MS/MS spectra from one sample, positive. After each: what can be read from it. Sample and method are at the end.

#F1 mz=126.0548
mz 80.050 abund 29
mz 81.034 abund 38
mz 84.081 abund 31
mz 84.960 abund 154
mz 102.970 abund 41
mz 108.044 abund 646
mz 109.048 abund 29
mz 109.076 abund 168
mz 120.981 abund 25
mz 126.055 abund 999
C6H8NO2+; most likely C6H7NO2 as [M+H]+. No structure assigned. Confidence 0.96. Retention time: 0.3 min.
Fragment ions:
  80.050 C5H6N+
  81.034 C5H5O+
  108.044 C6H6NO+
  126.055 C6H8NO2+ (precursor)
Candidates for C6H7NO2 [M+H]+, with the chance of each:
  4-Aminocatechol, Nc1ccc(O)c(O)c1 8%
  4-iminocyclohexa-1,5-diene-1,3-diol, N=C1C=CC(O)=CC1O 4%
  other 88%

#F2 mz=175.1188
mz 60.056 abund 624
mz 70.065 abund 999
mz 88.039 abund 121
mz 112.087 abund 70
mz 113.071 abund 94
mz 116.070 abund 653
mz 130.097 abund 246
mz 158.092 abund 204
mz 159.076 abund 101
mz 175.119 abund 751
C6H14N4O2, seen as [M+H]+. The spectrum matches Arginine, N=C(N)NCCCC(N)C(=O)O (MSI level 2). Retention time: 0.3 min.
Fragment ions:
  70.065 C4H8N+
  112.087 C5H10N3+
  113.071 C5H9N2O+
  116.070 C5H10NO2+ (*CCCC(N)C(=O)O)
  130.097 C5H12N3O+
  158.092 C6H12N3O2+
  175.119 C6H15N4O2+ (precursor)

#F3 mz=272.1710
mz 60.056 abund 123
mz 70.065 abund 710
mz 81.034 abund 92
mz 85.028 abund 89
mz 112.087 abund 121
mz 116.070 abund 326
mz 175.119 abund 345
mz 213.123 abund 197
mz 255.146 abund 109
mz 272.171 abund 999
C11H22N5O3+; most likely C11H21N5O3 as [M+H]+. No structure assigned. Likely class: Carboxylic acids and derivatives. Confidence 0.94. Retention time: 0.3 min.
Fragment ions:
  70.065 C4H8N+
  81.034 C5H5O+
  85.028 C4H5O2+
  112.087 C5H10N3+
  116.070 C5H10NO2+
  175.119 C6H15N4O2+
  213.123 C10H17N2O3+
  255.146 C11H19N4O3+
  272.171 C11H22N5O3+ (precursor)
Candidates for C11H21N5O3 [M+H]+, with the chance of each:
  NC(N)=NCCCC(N)C(=O)N1CCCC1C(=O)O 10%
  Prolylarginine, N=C(N)NCCCC(NC(=O)C1CCCN1)C(=O)O 4%
  other 86%

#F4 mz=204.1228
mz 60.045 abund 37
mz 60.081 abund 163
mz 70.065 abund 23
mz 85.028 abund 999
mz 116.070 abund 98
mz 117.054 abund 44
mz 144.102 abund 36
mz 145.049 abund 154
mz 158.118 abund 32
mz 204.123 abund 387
Ion formula C9H18NO4+; adduct and structure open. Confidence 1.00. Retention time: 0.3 min.
Fragment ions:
  60.081 C3H10N+
  85.028 C4H5O2+
  116.070 C5H10NO2+
  117.054 C5H9O3+
  145.049 C6H9O4+
  204.123 C9H18NO4+ (precursor)

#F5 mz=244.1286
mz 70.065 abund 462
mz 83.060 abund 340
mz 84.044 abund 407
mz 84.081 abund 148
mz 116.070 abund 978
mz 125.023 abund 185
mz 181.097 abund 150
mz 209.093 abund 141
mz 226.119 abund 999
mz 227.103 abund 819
Ion formula C10H18N3O4+; adduct and structure open. Likely class: Carboxylic acids and derivatives. Confidence 0.93. Retention time: 0.4 min.
Fragment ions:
  70.065 C4H8N+
  83.060 C4H7N2+
  84.044 C4H6NO+
  84.081 C5H10N+
  116.070 C5H10NO2+
  125.023 C6H5O3+
  181.097 C9H13N2O2+
  209.093 C10H13N2O3+
  226.119 C10H16N3O3+
  227.103 C10H15N2O4+

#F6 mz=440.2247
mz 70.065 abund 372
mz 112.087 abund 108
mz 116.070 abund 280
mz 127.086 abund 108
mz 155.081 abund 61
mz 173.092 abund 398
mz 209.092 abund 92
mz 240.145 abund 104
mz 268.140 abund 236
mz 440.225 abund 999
C18H30N7O6+; most likely C18H29N7O6 as [M+H]+. No structure assigned. Likely class: Polypeptides. Confidence 1.00. Retention time: 0.4 min.
Fragment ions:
  70.065 C4H8N+
  112.087 C5H10N3+
  116.070 C5H10NO2+
  127.086 C6H11N2O+
  155.081 C7H11N2O2+
  173.092 C7H13N2O3+
  209.092 C10H13N2O3+
  240.145 C10H18N5O2+
  268.140 C11H18N5O3+
  440.225 C18H30N7O6+ (precursor)
Candidates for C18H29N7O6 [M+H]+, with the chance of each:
  N=C(N)NCCCC(NC(=O)C1CCC(=O)N1)C(=O)NCC(=O)N1CCCC1C(=O)O (in silico) 21%
  other 79%

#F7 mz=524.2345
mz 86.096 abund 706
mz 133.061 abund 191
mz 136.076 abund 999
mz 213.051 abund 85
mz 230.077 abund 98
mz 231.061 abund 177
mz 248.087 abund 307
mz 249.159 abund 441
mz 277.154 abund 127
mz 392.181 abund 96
C23H34N5O9+; most likely C23H33N5O9 as [M+H]+. No structure assigned. Likely class: Polypeptides. Confidence 0.99. Retention time: 0.6 min.
Fragment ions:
  86.096 C5H12N+
  133.061 C4H9N2O3+
  136.076 C8H10NO+
  213.051 C8H9N2O5+
  230.077 C8H12N3O5+
  231.061 C8H11N2O6+
  248.087 C8H14N3O6+
  249.159 C14H21N2O2+
  277.154 C15H21N2O3+
  392.181 C19H26N3O6+

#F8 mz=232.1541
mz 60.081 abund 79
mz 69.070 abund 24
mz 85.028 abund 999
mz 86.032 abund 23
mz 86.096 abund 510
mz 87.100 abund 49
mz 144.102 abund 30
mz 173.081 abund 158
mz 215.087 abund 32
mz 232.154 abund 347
Level 3: CAR 4:0 | C11H21NO4 | [M+H]+. The spectrum gives chain length, not branching or attachment site. Retention time: 0.6 min.
Fragment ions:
  60.081 C3H10N+
  85.028 C4H5O2+
  86.096 C5H12N+
  173.081 C8H13O4+
  232.154 C11H22NO4+ (precursor)

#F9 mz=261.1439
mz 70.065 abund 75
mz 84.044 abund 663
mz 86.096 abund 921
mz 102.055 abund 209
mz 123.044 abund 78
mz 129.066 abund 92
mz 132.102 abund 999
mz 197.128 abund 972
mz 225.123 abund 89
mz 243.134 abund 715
C11H21N2O5+; most likely C11H20N2O5 as [M+H]+. No structure assigned. Likely class: Carboxylic acids and derivatives. Confidence 0.97. Retention time: 0.6 min.
Fragment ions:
  70.065 C4H8N+
  84.044 C4H6NO+
  86.096 C5H12N+
  102.055 C4H8NO2+
  123.044 C7H7O2+
  129.066 C5H9N2O2+
  132.102 C6H14NO2+
  197.128 C10H17N2O2+
  225.123 C11H17N2O3+
  243.134 C11H19N2O4+
Candidates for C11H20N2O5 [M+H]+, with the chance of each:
  glutamylisoleucine, CCC(C)C(NC(=O)C(N)CCC(=O)O)C(=O)O 43%
  Glu-Leu, CC(C)CC(NC(=O)C(N)CCC(=O)O)C(=O)O 3%
  gamma-Glu-Ile, CCC(C)C(NC(=O)CCC(N)C(=O)O)C(=O)O 3%
  other 51%

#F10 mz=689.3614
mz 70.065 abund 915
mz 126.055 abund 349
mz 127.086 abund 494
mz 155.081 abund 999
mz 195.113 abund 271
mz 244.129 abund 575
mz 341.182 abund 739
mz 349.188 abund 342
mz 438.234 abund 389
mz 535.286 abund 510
C32H49N8O9+; most likely C32H48N8O9 as [M+H]+. No structure assigned. Likely class: Polypeptides. Confidence 0.99. Retention time: 0.7 min.
Fragment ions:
  70.065 C4H8N+
  126.055 C6H8NO2+
  127.086 C6H11N2O+
  155.081 C7H11N2O2+
  195.113 C10H15N2O2+
  349.188 C18H21N8+
  438.234 C20H32N5O6+
  535.286 C25H39N6O7+
Candidates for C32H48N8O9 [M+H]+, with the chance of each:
  NCC(=O)N1CCCC1C(=O)N1CCCC1C(=O)N1CCCC1C(=O)N1CCCC1C(=O)N1CCCC1C(=O)NC(CCC(N)=O)C(=O)O (in silico) 22%
  other 78%

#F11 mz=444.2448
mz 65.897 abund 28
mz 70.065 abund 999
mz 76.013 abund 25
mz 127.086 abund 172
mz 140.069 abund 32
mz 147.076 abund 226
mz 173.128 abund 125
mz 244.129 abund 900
C19H34N5O7+; most likely C19H33N5O7 as [M+H]+. No structure assigned. Confidence 0.94. Retention time: 0.8 min.
Fragment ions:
  70.065 C4H8N+
  127.086 C6H11N2O+
  147.076 C5H11N2O3+
  173.128 C8H17N2O2+
  244.129 C10H18N3O4+

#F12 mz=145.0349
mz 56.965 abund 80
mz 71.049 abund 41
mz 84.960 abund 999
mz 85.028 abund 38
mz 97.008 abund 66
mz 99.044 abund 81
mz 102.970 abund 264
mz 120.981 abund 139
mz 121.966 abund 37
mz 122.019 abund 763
No confident match or formula. Retention time: 1.0 min.

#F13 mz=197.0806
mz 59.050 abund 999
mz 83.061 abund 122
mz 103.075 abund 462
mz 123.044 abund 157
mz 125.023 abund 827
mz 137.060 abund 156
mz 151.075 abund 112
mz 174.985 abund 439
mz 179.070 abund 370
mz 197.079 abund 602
Best ion formula, uncertain: C10H13O4+. Confidence 0.82. Retention time: 1.0 min.
Fragment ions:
  59.050 C3H7O+
  123.044 C7H7O2+
  125.023 C6H5O3+
  137.060 C8H9O2+
  151.075 C9H11O2+
  179.070 C10H11O3+
  197.079 C10H13O4+ (precursor)

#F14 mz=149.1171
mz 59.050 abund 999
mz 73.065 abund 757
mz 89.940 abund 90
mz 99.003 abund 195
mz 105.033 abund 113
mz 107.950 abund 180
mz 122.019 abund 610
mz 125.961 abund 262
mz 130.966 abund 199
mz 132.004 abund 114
C7H17O3+; most likely C7H16O3 as [M+H]+. No structure assigned. Confidence 0.94. Retention time: 1.3 min.
Fragment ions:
  59.050 C3H7O+
  73.065 C4H9O+

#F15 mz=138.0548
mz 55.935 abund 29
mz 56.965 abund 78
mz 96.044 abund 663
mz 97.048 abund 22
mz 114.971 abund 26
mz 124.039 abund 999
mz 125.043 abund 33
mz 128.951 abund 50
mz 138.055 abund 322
Ion formula C7H8NO2+; adduct and structure open. Likely class: Pyridines and derivatives. Confidence 1.00. Retention time: 1.4 min.
Fragment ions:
  96.044 C5H6NO+
  124.039 C6H6NO2+
  138.055 C7H8NO2+ (precursor)

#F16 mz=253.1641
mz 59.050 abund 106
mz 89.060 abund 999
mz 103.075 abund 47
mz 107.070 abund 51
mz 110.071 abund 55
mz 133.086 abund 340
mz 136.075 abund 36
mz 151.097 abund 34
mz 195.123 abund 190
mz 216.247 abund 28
Level 3: related to the [M+H]+ ion of Tetraethyleneglycol monobutyl ether, CCCCOCCOCCOCCOCCO, with +O -CH2 (+1.9793 Da). 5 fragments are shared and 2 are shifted. Likely C11H24O6, observed as [M+H]+. The formula is firmer than the structure. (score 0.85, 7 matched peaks). Retention time: 1.4 min.
Fragment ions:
  59.050 C3H7O+
  89.060 C4H9O2+
  103.075 C5H11O2+
  107.070 C4H11O3+
  133.086 C6H13O3+
  151.097 C6H15O4+
  195.123 C8H19O5+

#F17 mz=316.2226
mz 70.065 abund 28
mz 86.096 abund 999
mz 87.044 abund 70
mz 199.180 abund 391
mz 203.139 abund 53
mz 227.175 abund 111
C15H30N3O4+; most likely C15H29N3O4 as [M+H]+. No structure assigned. Likely class: Polypeptides. Confidence 1.00. Retention time: 1.5 min.
Fragment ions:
  86.096 C5H12N+
  87.044 C4H7O2+
  199.180 C11H23N2O+
  203.139 C9H19N2O3+
  227.175 C12H23N2O2+
Candidates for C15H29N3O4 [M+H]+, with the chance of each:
  Ile-Ile-Ala, CCC(C)C(N)C(=O)NC(C(=O)NC(C)C(=O)O)C(C)CC 9%
  Leu-Leu-Ala, CC(C)CC(N)C(=O)NC(CC(C)C)C(=O)NC(C)C(=O)O 6%
  Ile-Leu-Ala, CCC(C)C(N)C(=O)NC(CC(C)C)C(=O)NC(C)C(=O)O 6%
  Leu-Ile-Ala, CCC(C)C(NC(=O)C(N)CC(C)C)C(=O)NC(C)C(=O)O 5%
  other 74%

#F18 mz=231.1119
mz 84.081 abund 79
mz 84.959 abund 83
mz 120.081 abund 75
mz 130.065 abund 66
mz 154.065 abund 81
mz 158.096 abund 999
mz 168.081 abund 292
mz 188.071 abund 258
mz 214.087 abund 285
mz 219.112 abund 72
[M+H]+, C13H14N2O2, CC1NC(C(=O)O)Cc2c1[nH]c1ccccc21, Tetrahydroharman-3-carboxylic acid [level 2]. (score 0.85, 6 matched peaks). Retention time: 1.7 min.
Fragment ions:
  130.065 C9H8N+ indolylmethyl (quinolinium)
  154.065 C11H8N+
  158.096 C11H12N+
  168.081 C12H10N+
  188.071 C11H10NO2+
  214.087 C13H12NO2+

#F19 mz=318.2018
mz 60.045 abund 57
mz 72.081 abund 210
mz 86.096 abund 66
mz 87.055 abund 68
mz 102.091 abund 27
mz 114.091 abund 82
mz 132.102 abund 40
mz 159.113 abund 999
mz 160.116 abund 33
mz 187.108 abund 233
C14H28N3O5+; most likely C14H27N3O5 as [M+H]+. No structure assigned. Likely class: Carboxylic acids and derivatives. Confidence 1.00. Retention time: 1.9 min.
Fragment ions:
  60.045 C2H6NO+
  72.081 C4H10N+
  86.096 C5H12N+
  87.055 C3H7N2O+
  114.091 C6H12NO+
  132.102 C6H14NO2+
  159.113 C7H15N2O2+
  187.108 C8H15N2O3+
Candidates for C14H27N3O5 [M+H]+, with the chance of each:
  Ser-Val-Leu, CC(C)CC(NC(=O)C(NC(=O)C(N)CO)C(C)C)C(=O)O 15%
  Ser-Val-Ile, CCC(C)C(NC(=O)C(NC(=O)C(N)CO)C(C)C)C(=O)O 12%
  other 73%

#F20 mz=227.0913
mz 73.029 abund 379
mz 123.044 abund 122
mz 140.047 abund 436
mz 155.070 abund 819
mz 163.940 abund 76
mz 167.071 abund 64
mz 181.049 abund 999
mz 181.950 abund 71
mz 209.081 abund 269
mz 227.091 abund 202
C11H15O5+; most likely C11H14O5 as [M+H]+. No structure assigned. Likely class: Organooxygen compounds. Confidence 0.99. Retention time: 2.3 min.
Fragment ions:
  73.029 C3H5O2+
  123.044 C7H7O2+
  140.047 C7H8O3+•
  155.070 C8H11O3+
  167.071 C9H11O3+
  181.049 C9H9O4+
  209.081 C11H13O4+
  227.091 C11H15O5+ (precursor)
Candidates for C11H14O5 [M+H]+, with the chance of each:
  COc1cc(C(=O)CCO)cc(OC)c1O 34%
  3-hydroxy-1-(3-hydroxy-4,5-dimethoxyphenyl)propan-1-one, COc1cc(C(=O)CCO)cc(O)c1OC 4%
  other 62%

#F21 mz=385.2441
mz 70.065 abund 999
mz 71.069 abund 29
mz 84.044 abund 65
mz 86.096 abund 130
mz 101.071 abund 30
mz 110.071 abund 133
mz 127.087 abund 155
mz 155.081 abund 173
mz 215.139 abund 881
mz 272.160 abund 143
C18H33N4O5+; most likely C18H32N4O5 as [M+H]+. No structure assigned. Likely class: Polypeptides. Confidence 0.98. Retention time: 2.4 min.
Fragment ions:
  70.065 C4H8N+
  84.044 C4H6NO+
  86.096 C5H12N+
  110.071 C5H8N3+
  127.087 C6H11N2O+
  155.081 C7H11N2O2+
  215.139 C10H19N2O3+
  272.160 C12H22N3O4+
Candidates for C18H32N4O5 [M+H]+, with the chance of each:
  CC(C)CC(N)C(=O)NCC(=O)N1CCCC1C(=O)NC(C(=O)O)C(C)C (in silico) 11%
  CCC(C)C(N)C(=O)NCC(=O)N1CCCC1C(=O)NC(C(=O)O)C(C)C (in silico) 9%
  other 80%

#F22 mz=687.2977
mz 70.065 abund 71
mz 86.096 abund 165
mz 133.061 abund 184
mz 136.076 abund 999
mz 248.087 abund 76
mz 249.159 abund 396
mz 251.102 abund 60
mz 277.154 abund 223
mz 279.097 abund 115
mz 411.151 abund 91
C32H43N6O11+; most likely C32H42N6O11 as [M+H]+. No structure assigned. Confidence 1.00. Retention time: 2.4 min.
Fragment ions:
  70.065 C4H8N+
  86.096 C5H12N+
  133.061 C4H9N2O3+
  136.076 C8H10NO+
  248.087 C8H14N3O6+
  249.159 C14H21N2O2+
  251.102 C12H15N2O4+
  277.154 C15H21N2O3+
  279.097 C13H15N2O5+
  411.151 C17H23N4O8+
Candidates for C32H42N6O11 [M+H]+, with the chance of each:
  CC(C)CC(NC(=O)C(N)Cc1ccc(O)cc1)C(=O)NC(Cc1ccc(O)cc1)C(=O)NC(CC(=O)O)C(=O)NC(CC(N)=O)C(=O)O 30%
  CCC(C)C(NC(=O)C(N)Cc1ccc(O)cc1)C(=O)NC(Cc1ccc(O)cc1)C(=O)NC(CC(=O)O)C(=O)NC(CC(N)=O)C(=O)O (in silico) 5%
  other 65%

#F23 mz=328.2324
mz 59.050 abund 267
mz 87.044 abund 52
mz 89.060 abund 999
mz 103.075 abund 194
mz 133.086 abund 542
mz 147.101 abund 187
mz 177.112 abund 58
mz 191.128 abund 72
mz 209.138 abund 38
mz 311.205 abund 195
C14H34NO7+; most likely C14H30O7 as [M+NH4]+. No structure assigned. Likely class: Organooxygen compounds. Confidence 0.99. Retention time: 2.6 min.
Fragment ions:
  59.050 C3H7O+
  87.044 C4H7O2+
  89.060 C4H9O2+
  103.075 C5H11O2+
  133.086 C6H13O3+
  147.101 C7H15O3+
  177.112 C8H17O4+
  311.205 C14H31O7+
Candidates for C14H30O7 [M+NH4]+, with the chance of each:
  OCCCOCCOCCOCCOCCOCCCO 10%
  OCCCOCCCOCCOCCOCCOCCO (in silico) 5%
  CC(O)COC(C)COCCOCCOCCOCCO (in silico) 4%
  other 81%

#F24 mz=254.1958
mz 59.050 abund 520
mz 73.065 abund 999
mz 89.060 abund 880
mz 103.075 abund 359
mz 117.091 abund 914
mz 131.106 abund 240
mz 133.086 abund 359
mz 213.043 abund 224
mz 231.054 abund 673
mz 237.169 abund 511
C11H28NO5+; most likely C11H24O5 as [M+NH4]+. No structure assigned. Likely class: Organooxygen compounds. Confidence 0.99. Retention time: 2.6 min.
Fragment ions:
  59.050 C3H7O+
  73.065 C4H9O+
  89.060 C4H9O2+
  103.075 C5H11O2+
  117.091 C6H13O2+
  131.106 C7H15O2+
  133.086 C6H13O3+
  237.169 C11H25O5+
Candidates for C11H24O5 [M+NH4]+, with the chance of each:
  1-[2-[2-(2-ethoxyethoxy)ethoxy]ethoxy]-2-methoxyethane, CCOCCOCCOCCOCCOC 30%
  other 70%

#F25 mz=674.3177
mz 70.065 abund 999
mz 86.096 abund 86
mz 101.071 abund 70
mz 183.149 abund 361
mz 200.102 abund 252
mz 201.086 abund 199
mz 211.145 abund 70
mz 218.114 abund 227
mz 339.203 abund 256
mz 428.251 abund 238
C28H48N7O10S+; most likely C28H47N7O10S as [M+H]+. No structure assigned. Likely class: Polypeptides. Confidence 0.96. Retention time: 2.7 min.
Fragment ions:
  70.065 C4H8N+
  86.096 C5H12N+
  101.071 C4H9N2O+
  183.149 C10H19N2O+
  201.086 C8H13N2O4+
  211.145 C11H19N2O2+

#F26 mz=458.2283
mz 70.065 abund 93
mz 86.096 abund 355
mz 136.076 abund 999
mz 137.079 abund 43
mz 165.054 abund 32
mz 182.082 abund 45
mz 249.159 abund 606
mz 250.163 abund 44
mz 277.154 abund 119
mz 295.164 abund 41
C24H32N3O6+; most likely C24H31N3O6 as [M+H]+. No structure assigned. Confidence 1.00. Retention time: 2.7 min.
Fragment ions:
  70.065 C4H8N+
  86.096 C5H12N+
  136.076 C8H10NO+
  182.082 C9H12NO3+
  249.159 C14H21N2O2+
  277.154 C15H21N2O3+
  295.164 C15H23N2O4+
Candidates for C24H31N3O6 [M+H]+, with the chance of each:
  Tyr-Leu-Tyr, CC(C)CC(NC(=O)C(N)Cc1ccc(O)cc1)C(=O)NC(Cc1ccc(O)cc1)C(=O)O 45%
  other 55%

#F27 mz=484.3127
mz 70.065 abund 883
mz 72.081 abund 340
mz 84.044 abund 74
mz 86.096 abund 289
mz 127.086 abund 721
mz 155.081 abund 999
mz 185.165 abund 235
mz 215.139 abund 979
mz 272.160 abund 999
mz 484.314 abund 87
C23H42N5O6+; most likely C23H41N5O6 as [M+H]+. No structure assigned. Likely class: Polypeptides. Confidence 0.99. Retention time: 2.7 min.
Fragment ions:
  70.065 C4H8N+
  72.081 C4H10N+
  84.044 C4H6NO+
  86.096 C5H12N+
  127.086 C6H11N2O+
  155.081 C7H11N2O2+
  185.165 C10H21N2O+
  215.139 C10H19N2O3+
  272.160 C12H22N3O4+
  484.314 C23H42N5O6+ (precursor)
Candidates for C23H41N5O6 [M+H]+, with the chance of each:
  CC(C)CC(NC(=O)C(N)C(C)C)C(=O)NCC(=O)N1CCCC1C(=O)NC(C(=O)O)C(C)C 47%
  CCC(C)C(NC(=O)C(N)C(C)C)C(=O)NCC(=O)N1CCCC1C(=O)NC(C(=O)O)C(C)C (in silico) 4%
  CCC(C)C(N)C(=O)NC(C(=O)NCC(=O)N1CCCC1C(=O)NC(C(=O)O)C(C)C)C(C)C (in silico) 4%
  other 45%

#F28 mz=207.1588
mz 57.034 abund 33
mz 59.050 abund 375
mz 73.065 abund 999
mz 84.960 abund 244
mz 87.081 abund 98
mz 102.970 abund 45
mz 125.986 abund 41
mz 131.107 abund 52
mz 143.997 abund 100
C10H23O4+; most likely C10H22O4 as [M+H]+. No structure assigned. Likely class: Organooxygen compounds. Confidence 0.97. Retention time: 2.8 min.
Fragment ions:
  59.050 C3H7O+
  73.065 C4H9O+
  87.081 C5H11O+
  131.107 C7H15O2+
Candidates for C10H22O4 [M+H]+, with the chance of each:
  COCC(C)OCC(C)OCC(C)O 44%
  2-[2-(2-methoxypropoxy)propoxy]propan-1-ol, COC(C)COC(C)COC(C)CO 4%
  other 52%

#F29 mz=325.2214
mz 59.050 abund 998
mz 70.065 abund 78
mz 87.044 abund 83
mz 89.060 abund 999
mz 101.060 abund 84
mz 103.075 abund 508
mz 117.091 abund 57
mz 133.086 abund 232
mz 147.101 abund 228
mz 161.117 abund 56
C15H33O7+; most likely C15H32O7 as [M+H]+. No structure assigned. Likely class: Organooxygen compounds. Confidence 0.99. Retention time: 2.9 min.
Fragment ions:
  59.050 C3H7O+
  87.044 C4H7O2+
  89.060 C4H9O2+
  101.060 C5H9O2+
  103.075 C5H11O2+
  117.091 C6H13O2+
  133.086 C6H13O3+
  147.101 C7H15O3+
  161.117 C8H17O3+
Candidates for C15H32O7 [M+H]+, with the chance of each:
  OCCCOCCCOCCCOCCOCCOCCO (in silico) 6%
  CCOCCOCCOCCOCCOCCOCCOC 5%
  COCCOCCCOCCOCCOCCOCCOC (in silico) 3%
  other 86%

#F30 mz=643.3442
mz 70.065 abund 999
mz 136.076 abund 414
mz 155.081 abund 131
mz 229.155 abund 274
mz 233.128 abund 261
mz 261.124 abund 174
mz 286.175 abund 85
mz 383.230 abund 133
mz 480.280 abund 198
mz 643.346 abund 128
C32H47N6O8+; most likely C32H46N6O8 as [M+H]+. No structure assigned. Confidence 1.00. Retention time: 2.9 min.
Fragment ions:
  70.065 C4H8N+
  136.076 C8H10NO+
  155.081 C7H11N2O2+
  229.155 C11H21N2O3+
  233.128 C13H17N2O2+
  261.124 C14H17N2O3+
  383.230 C18H31N4O5+
  480.280 C23H38N5O6+
  643.346 C32H47N6O8+ (precursor)
Candidates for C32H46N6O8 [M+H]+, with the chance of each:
  CCC(C)C(NC(=O)C1CCCN1C(=O)CNC(=O)C1CCCN1C(=O)C1CCCN1C(=O)C(N)Cc1ccc(O)cc1)C(=O)O (in silico) 9%
  CC(C)CC(NC(=O)C1CCCN1C(=O)CNC(=O)C1CCCN1C(=O)C1CCCN1C(=O)C(N)Cc1ccc(O)cc1)C(=O)O (in silico) 7%
  other 84%

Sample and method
Organism or sample type: Homo sapiens
MS platform: Q Exactive
Study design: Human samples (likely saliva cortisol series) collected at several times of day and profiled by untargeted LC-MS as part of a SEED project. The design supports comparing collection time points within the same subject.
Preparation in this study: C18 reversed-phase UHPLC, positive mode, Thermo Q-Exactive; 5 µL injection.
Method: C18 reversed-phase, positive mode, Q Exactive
Time: 10:00
Dataset: SEED - - part 1 Jan 2018
Repository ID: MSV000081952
